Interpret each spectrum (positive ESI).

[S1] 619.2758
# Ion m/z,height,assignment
434.208,12,C25H28N3O4+
289.154,50,C16H21N2O3+
288.142,12,
287.139,84,C16H19N2O3+
148.076,100,C9H10NO+
140.071,95,C7H10NO2+
122.060,24,C7H8NO+
120.081,14,C8H10N+
116.071,14,C5H10NO2+
86.097,50,C5H12N+
84.081,19,C5H10N+
84.045,10,C4H6NO+
72.081,20,C4H10N+
70.066,31,C4H8N+
-> C33H39N4O8+; most likely C33H38N4O8 as [M+H]+. No structure assigned. Likely class: Tetrapyrroles and derivatives. Confidence 0.90. Elutes at 3.0 min.
Chance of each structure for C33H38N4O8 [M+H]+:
  C=CC1=C(C)C(Cc2[nH]c(C3c4[nH]c(CC5NC(=O)C(C)=C5CCO)c(C)c4C(=O)C3C(=O)O)c(CCC(=O)O)c2C)NC1=O (in silico), p=0.19
  something else, p=0.81

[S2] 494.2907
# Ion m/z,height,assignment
476.277,3,
206.081,12,C11H12NO3+
185.077,5,
184.073,100,C5H15NO4P+
162.092,3,
125.000,5,C2H6O4P+
116.071,3,
110.071,4,
104.107,15,C5H14NO+
86.097,21,C5H12N+
84.081,6,C5H10N+
72.081,5,C4H10N+
70.065,4,
60.081,3,
-> C23H45NO8P+; most likely C23H44NO8P as [M+H]+. No structure assigned. Likely class: Glycerophospholipids. Confidence 0.74. Elutes at 3.1 min.

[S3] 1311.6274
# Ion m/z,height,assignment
439.357,17,C30H47O2+
421.348,17,C30H45O+
205.071,65,C8H13O6+
163.061,16,C6H11O5+
145.050,100,C6H9O4+
141.018,33,C6H5O4+
127.039,57,C6H7O3+
109.028,32,C6H5O2+
99.044,12,C5H7O2+
97.029,70,C5H5O2+
95.086,11,C7H11+
91.039,12,C3H7O3+
85.029,50,C4H5O2+
69.034,13,C4H5O+
-> Composition C61H99O30+; not identified further. Confidence 0.92. Elutes at 3.1 min.

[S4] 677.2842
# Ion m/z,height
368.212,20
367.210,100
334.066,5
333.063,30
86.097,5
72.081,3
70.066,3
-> Unassigned. Elutes at 3.1 min.

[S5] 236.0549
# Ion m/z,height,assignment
236.056,56,C11H10NO5+ precursor
219.049,13,
218.045,100,C11H8NO4+
193.069,4,
192.066,44,C10H10NO3+
179.108,2,
148.040,3,
146.060,3,
132.044,2,
120.044,4,C7H6NO+
109.101,3,
107.086,3,
95.086,4,
81.070,4,
-> C11H10NO5+; most likely C11H9NO5 as [M+H]+. No structure assigned. Confidence 0.84. Elutes at 3.3 min.

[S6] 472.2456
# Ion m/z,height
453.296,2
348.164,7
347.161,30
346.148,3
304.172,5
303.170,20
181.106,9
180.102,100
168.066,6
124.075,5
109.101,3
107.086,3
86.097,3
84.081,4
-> Unassigned. Elutes at 3.3 min.

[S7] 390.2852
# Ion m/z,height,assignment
390.286,13,C20H40NO6+ precursor
276.180,6,C13H26NO5+
204.160,9,C10H22NO3+
149.023,15,C8H5O3+
105.074,4,
104.071,100,C4H10NO2+
86.060,20,C4H8NO+
71.086,3,
58.066,2,
-> Ion formula probably C20H40NO6+. This ion alone may not settle the call. Confidence 0.53. Elutes at 3.3 min.

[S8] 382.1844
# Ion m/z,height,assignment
382.187,21,C19H28NO7+ precursor
365.158,58,
347.150,66,C19H23O6+
319.155,60,C18H23O5+
302.146,22,
301.143,96,C18H21O4+
291.122,95,C16H19O5+
274.152,16,
273.149,100,C17H21O3+
273.113,77,C16H17O4+
246.121,18,
245.117,96,C15H17O3+
210.110,39,
185.132,17,C14H17+
-> C19H28NO7+; most likely C19H24O7 as [M+NH4]+. No structure assigned. Confidence 0.97. Elutes at 3.3 min.

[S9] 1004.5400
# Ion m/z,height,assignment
439.359,15,C30H47O2+
421.347,9,C30H45O+
205.071,100,C8H13O6+
187.060,17,C8H11O5+
169.050,12,C8H9O4+
145.050,40,C6H9O4+
127.039,84,C6H7O3+
109.029,78,C6H5O2+
99.044,9,C5H7O2+
97.028,35,C5H5O2+
86.097,11,
85.029,54,C4H5O2+
70.065,8,
69.034,15,C4H5O+
-> C49H82NO20+; most likely C49H78O20 as [M+NH4]+. No structure assigned. Confidence 0.99. Elutes at 3.4 min.

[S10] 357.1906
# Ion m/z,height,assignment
149.133,55,C11H17+
147.117,42,C11H15+
135.117,42,C10H15+
133.101,46,
121.101,52,
109.101,52,C8H13+
107.086,43,C8H11+
95.086,79,C7H11+
95.049,43,C6H7O+
93.070,52,C7H9+
83.049,73,C5H7O+
81.070,100,C6H9+
69.034,42,C4H5O+
67.055,50,C5H7+
-> Composition C18H29O7+; not identified further. Confidence 0.94. Elutes at 3.5 min.

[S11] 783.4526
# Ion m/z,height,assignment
439.357,41,C30H47O2+
421.347,58,C30H45O+
203.180,26,C15H23+
201.164,30,C15H21+
189.164,23,C14H21+
175.148,23,C13H19+
149.133,31,C11H17+
141.018,100,C6H5O4+
135.117,27,C10H15+
121.101,28,
109.101,38,C8H13+
107.086,22,C8H11+
95.086,43,C7H11+
73.029,23,C3H5O2+
-> C41H67O14+; most likely C41H66O14 as [M+H]+. No structure assigned. Likely class: Prenol lipids. Confidence 0.99. Elutes at 3.5 min.

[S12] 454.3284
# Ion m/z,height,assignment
454.328,100,C24H44N3O5+ precursor
408.323,15,C23H42N3O3+
407.309,9,
296.115,19,
295.108,10,
161.133,10,C12H17+
156.077,36,C6H10N3O2+
119.086,8,C9H11+
110.071,72,C5H8N3+
107.086,8,C8H11+
95.086,10,C7H11+
95.060,9,C5H7N2+
84.081,13,C5H10N+
81.070,10,C6H9+
-> Level 4: C24H43N3O5 | [M+H]+. Elutes at 3.6 min.

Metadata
Species: Mus musculus
Acquired on: Q Exactive
Study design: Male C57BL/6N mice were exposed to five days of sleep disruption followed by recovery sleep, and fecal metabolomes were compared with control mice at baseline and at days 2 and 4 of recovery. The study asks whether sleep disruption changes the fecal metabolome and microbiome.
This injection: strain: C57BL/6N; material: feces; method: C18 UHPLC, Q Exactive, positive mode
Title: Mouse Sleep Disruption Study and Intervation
Keywords: Sleep Disruption
Accession: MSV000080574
